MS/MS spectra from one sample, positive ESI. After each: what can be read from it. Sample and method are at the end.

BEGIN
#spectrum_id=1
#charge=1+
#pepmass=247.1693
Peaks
91.055:10.8 (C7H7+)
105.070:14.1 (C8H9+)
119.086:14.8 (C9H11+)
124.087:24.6
131.086:17.0
133.101:11.3
145.101:28.7
159.117:18.1 (C12H15+ (C4H8O2 lost))
173.133:18.8 (C13H17+ (C3H6O2 lost))
187.112:12.1 (C13H15O+ (C3H8O lost))
187.148:18.8 (C14H19+ (C2H4O2 lost))
201.164:14.4 (C15H21+ (CH2O2 lost))
229.159:12.0 (C16H21O+ (H2O lost))
247.169:100.0 (C16H23O2+ precursor)
END
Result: The ion is C16H23O2+. Confidence 1.00. RT = 617 s

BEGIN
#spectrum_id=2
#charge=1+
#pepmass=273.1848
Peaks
91.055:31.4 (C7H7+)
93.070:27.8 (C7H9+)
105.070:31.5 (C8H9+)
117.070:29.8 (C9H9+)
119.086:34.1 (C9H11+)
131.086:41.2
133.101:28.2
143.086:27.6 (C11H11+)
145.101:37.2
157.101:30.7 (C12H13+)
159.117:28.2 (C12H15+)
171.117:35.2 (C13H15+)
213.164:50.4 (C16H21+ (C2H4O2 lost))
273.185:100.0 (C18H25O2+ precursor)
END
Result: The ion is C18H25O2+. Confidence 1.00. RT = 622 s

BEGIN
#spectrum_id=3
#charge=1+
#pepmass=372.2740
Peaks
81.070:6.9 (C6H9+)
95.086:7.1 (C7H11+)
109.102:4.5 (C8H13+)
111.044:7.8 (C6H7O2+)
137.060:61.3 (C8H9O2+)
147.117:4.8 (C11H15+)
161.096:4.2 (C11H13O+)
161.132:4.6 (C12H17+)
231.211:6.2 (C17H27+)
241.195:4.6 (C18H25+)
259.206:11.5 (C18H27O+)
277.216:11.1 (C18H29O2+ (C2H9NO3 lost))
305.211:100.0 (C19H29O3+ (CH9NO2 lost))
323.222:42.2 (C19H31O4+ (CH7NO lost))
END
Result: The ion is C20H38NO5+. Confidence 0.99. RT = 625 s

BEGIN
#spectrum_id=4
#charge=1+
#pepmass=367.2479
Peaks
79.055:71.7 (C6H7+)
81.071:100.0 (C6H9+)
91.055:53.8 (C7H7+)
93.070:80.1 (C7H9+)
95.086:98.8 (C7H11+)
105.070:76.2 (C8H9+)
107.086:68.5 (C8H11+)
109.065:46.7 (C7H9O+)
119.086:78.4 (C9H11+)
121.065:48.8 (C8H9O+)
121.101:55.0
131.086:59.2
133.101:74.5
145.101:50.7
END
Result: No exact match. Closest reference: methyl (2E,4E,8E)-7,13-dihydroxy-4,8,12-trimethyltetradeca-2,4,8-trienoate, COC(=O)C=CC(C)=CCC(O)C(C)=CCCC(C)C(C)O ([M+H]+ 311.2217), shifted by +56.0262 (+C3H4O). So [M+H]+ of C21H34O5. The formula is firmer than the structure. RT = 633 s

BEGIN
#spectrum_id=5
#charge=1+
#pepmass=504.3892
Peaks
81.070:1.7 (C6H9+)
83.086:1.3 (C6H11+)
85.102:1.8 (C6H13+)
95.086:2.4 (C7H11+)
97.102:0.8 (C7H13+)
104.107:12.4
109.102:1.4 (C8H13+)
132.102:1.8
192.123:10.0 (C8H18NO4+)
248.149:1.6 (C11H22NO5+)
283.263:0.6 (C18H35O2+)
313.273:4.4 (C19H37O3+)
341.269:2.4 (C20H37O4+)
504.389:100.0 (C27H54NO7+ precursor)
END
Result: The ion is best explained as C27H54NO7+. RT = 638 s

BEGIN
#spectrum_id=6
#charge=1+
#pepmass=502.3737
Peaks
85.102:21.0 (C6H13+)
89.060:100.0
93.070:16.6 (C7H9+)
121.065:69.5 (C8H9O+)
133.086:69.9
135.081:15.2
147.081:18.2 (C10H11O+)
165.091:48.9 (C10H13O2+)
177.112:14.1
209.117:18.1 (C12H17O3+)
247.206:26.1 (C17H27O+)
291.232:35.7
359.206:46.9 (C18H31O7+)
485.348:23.9 (C27H49O7+ (NH3 lost))
END
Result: The ion is C27H52NO7+. Confidence 1.00. RT = 643 s

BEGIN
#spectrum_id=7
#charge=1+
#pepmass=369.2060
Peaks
79.055:48.1 (C6H7+)
81.071:68.8 (C6H9+)
93.070:64.6 (C7H9+)
95.086:71.2 (C7H11+)
105.070:50.8 (C8H9+)
107.049:46.6 (C7H7O+)
107.086:53.0 (C8H11+)
109.065:52.7 (C7H9O+)
109.102:50.0 (C8H13+)
119.086:53.4 (C9H11+)
133.101:52.2
147.080:50.4 (C10H11O+)
337.180:96.9 (C22H25O3+ (CH4O lost))
369.205:100.0 (C23H29O4+ precursor)
END
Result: The ion is C23H29O4+. Confidence 0.92. RT = 643 s

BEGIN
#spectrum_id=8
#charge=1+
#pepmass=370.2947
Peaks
81.071:2.2
85.102:22.6 (C6H13+)
89.060:31.5
91.055:3.6
93.070:12.1 (C7H9+)
95.050:6.2 (C6H7O+)
121.065:87.1 (C8H9O+)
133.086:22.3
139.075:8.8 (C8H11O2+)
147.081:5.9 (C10H11O+)
165.091:65.3 (C10H13O2+)
183.102:3.1
209.117:4.6
227.128:100.0 (C12H19O4+)
END
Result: Ion C21H40NO4+, likely [M+NH4]+ of C21H36O4; structure open. Confidence 0.99. RT = 644 s.
Possible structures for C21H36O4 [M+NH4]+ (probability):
  CCCCCCC(C)(C)c1ccc(OCCOCCOCCO)cc1 0.29
  other 0.71

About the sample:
Source given for the study: environmental samples
Mass spectrometer: Q Exactive
Sample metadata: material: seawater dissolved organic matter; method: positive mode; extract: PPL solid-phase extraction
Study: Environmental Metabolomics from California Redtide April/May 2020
